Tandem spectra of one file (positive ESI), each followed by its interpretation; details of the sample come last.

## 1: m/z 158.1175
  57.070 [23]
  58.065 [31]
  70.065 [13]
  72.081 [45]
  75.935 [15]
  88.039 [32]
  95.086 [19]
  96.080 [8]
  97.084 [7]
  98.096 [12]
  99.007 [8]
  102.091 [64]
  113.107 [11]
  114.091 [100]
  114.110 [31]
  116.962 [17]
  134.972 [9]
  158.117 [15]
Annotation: The ion is C8H16NO2+. Estimated probability 0.98. RT = 132 s Energy setting: 40.
Assigned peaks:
158.117 = C8H16NO2+ (precursor)
114.091 = C6H12NO+
102.091 = C5H12NO+
98.096 = C6H12N+
96.080 = C6H10N+
95.086 = C7H11+
88.039 = C3H6NO2+
72.081 = C4H10N+
70.065 = C4H8N+
58.065 = C3H8N+
57.070 = C4H9+

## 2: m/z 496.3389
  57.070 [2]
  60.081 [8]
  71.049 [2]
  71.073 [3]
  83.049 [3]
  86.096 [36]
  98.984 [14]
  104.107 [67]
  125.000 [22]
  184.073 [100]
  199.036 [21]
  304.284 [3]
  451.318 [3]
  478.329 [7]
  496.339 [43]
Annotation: lysophosphatidylcholine; LPC 16:0; C24H50NO7P; [M+H]+. RT = 133 s Energy setting: 40.
Assigned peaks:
496.339 = C24H51NO7P+ (precursor)
478.329 = C24H49NO6P+
199.036 = C5H12O6P+
184.073 = C5H15NO4P+
125.000 = C2H6O4P+
104.107 = C5H14NO+
98.984 = H4O4P+
86.096 = C5H12N+
60.081 = C3H10N+

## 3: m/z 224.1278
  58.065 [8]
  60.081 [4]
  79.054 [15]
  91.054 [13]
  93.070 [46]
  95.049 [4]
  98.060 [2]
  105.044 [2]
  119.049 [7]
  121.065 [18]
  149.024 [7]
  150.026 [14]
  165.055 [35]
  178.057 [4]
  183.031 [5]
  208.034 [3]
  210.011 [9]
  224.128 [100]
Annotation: The ion is C12H18NO3+. Estimated probability 1.00. RT = 133 s Energy setting: 40.
Assigned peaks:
224.128 = C12H18NO3+ (precursor)
165.055 = C9H9O3+
121.065 = C8H9O+
119.049 = C8H7O+
95.049 = C6H7O+
93.070 = C7H9+
91.054 = C7H7+
79.054 = C6H7+
60.081 = C3H10N+
58.065 = C3H8N+
Ranked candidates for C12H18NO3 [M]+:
tyrosine betaine, C[N+](C)(C)C(Cc1ccc(O)cc1)C(=O)O: 0.10
C[N+](C)(C)CC(OC(=O)O)c1ccccc1 (in silico): 0.05
something else: 0.85

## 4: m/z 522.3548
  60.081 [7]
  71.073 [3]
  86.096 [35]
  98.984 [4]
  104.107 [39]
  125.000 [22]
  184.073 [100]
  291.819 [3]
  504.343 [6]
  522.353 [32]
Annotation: LPC 18:1, C26H52NO7P, [M+H]+; lysophosphatidylcholine by its class-specific fragments. RT = 133 s Energy setting: 40.
Assigned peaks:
522.353 = C26H53NO7P+ (precursor)
504.343 = C26H51NO6P+
184.073 = C5H15NO4P+
125.000 = C2H6O4P+
104.107 = C5H14NO+
98.984 = H4O4P+
86.096 = C5H12N+
60.081 = C3H10N+

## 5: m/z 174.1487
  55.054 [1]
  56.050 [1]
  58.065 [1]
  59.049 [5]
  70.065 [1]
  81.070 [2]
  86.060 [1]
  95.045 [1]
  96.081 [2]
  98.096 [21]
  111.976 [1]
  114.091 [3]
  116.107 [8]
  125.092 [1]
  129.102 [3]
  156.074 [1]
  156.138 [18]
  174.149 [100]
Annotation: The ion is C9H20NO2+. Estimated probability 1.00. RT = 134 s Energy setting: 40.
Assigned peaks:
174.149 = C9H20NO2+ (precursor)
156.138 = C9H18NO+
116.107 = C6H14NO+
114.091 = C6H12NO+
98.096 = C6H12N+
96.081 = C6H10N+
81.070 = C6H9+
70.065 = C4H8N+
59.049 = C3H7O+
58.065 = C3H8N+
56.050 = C3H6N+
55.054 = C4H7+
Ranked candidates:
Triisopropanolamine, CC(O)CN(CC(C)O)CC(C)O as [M+H-H2O]+: 0.30
1-(2,6-dimethylmorpholin-4-yl)propan-2-ol, CC(O)CN1CC(C)OC(C)C1 as [M+H]+: 0.14
something else: 0.56

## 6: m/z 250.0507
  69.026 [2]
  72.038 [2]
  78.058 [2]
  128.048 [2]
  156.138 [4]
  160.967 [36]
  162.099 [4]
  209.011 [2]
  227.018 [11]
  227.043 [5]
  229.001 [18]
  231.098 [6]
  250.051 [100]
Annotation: No annotation. RT = 134 s Energy setting: 40.

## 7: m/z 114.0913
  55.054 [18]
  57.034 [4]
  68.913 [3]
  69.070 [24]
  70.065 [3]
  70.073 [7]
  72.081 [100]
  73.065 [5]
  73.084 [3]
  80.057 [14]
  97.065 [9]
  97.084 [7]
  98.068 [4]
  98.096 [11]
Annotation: The ion is C6H12NO+. Estimated probability 0.99. RT = 134 s Energy setting: 40.
Assigned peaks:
97.065 = C6H9O+
73.065 = C4H9O+
72.081 = C4H10N+
69.070 = C5H9+
55.054 = C4H7+

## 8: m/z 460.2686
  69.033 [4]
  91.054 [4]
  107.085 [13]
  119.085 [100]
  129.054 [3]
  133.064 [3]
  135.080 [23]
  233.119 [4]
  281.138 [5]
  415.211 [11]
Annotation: Formula only (level 4): ion C26H38NO6+; adduct uncertain. RT = 134 s Energy setting: 40.
Assigned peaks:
415.211 = C24H31O6+
281.138 = C15H21O5+
135.080 = C9H11O+
119.085 = C9H11+
107.085 = C8H11+
91.054 = C7H7+

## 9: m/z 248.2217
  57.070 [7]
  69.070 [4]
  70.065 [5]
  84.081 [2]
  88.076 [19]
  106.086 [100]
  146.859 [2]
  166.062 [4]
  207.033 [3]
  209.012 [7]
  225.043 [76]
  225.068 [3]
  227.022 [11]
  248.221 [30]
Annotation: The ion is C13H30NO3+. Class: Organonitrogen compounds. Estimated probability 1.00. RT = 135 s Energy setting: 40.
Assigned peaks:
248.221 = C13H30NO3+ (precursor)
106.086 = C4H12NO2+
88.076 = C4H10NO+
70.065 = C4H8N+
69.070 = C5H9+
57.070 = C4H9+

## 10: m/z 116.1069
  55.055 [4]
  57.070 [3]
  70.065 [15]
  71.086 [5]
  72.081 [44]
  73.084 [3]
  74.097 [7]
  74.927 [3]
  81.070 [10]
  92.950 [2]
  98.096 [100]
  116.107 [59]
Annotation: The ion is C6H14NO+. Estimated probability 1.00. RT = 135 s Energy setting: 40.
Assigned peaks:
116.107 = C6H14NO+ (precursor)
98.096 = C6H12N+
81.070 = C6H9+
74.097 = C4H12N+
72.081 = C4H10N+
71.086 = C5H11+
70.065 = C4H8N+

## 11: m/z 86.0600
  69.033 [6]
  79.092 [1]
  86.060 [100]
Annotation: The ion is C4H8NO+. May be an in-source fragment. Estimated probability 1.00. RT = 136 s Energy setting: 40.
Assigned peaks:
86.060 = C4H8NO+ (precursor)
69.033 = C4H5O+

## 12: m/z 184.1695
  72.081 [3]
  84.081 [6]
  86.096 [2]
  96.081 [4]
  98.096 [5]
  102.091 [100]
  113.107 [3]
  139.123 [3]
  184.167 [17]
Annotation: Best ion formula, uncertain: C11H22NO+. Estimated probability 0.76. RT = 136 s Energy setting: 40.
Assigned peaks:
184.167 = C11H22NO+ (precursor)
102.091 = C5H12NO+
98.096 = C6H12N+
84.081 = C5H10N+

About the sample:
Instrument: Thermo Q Exactive HF-X Orbitrap
Sample metadata: method: data-dependent MS/MS, positive mode; run type: pooled QC; chromatography: HILIC; SeQuant ZIC- pHILIC (150 x 2.1mm,5um); material: Brain
Project: Balancing brain metabolic states during sickness and recovery sleep
Accession: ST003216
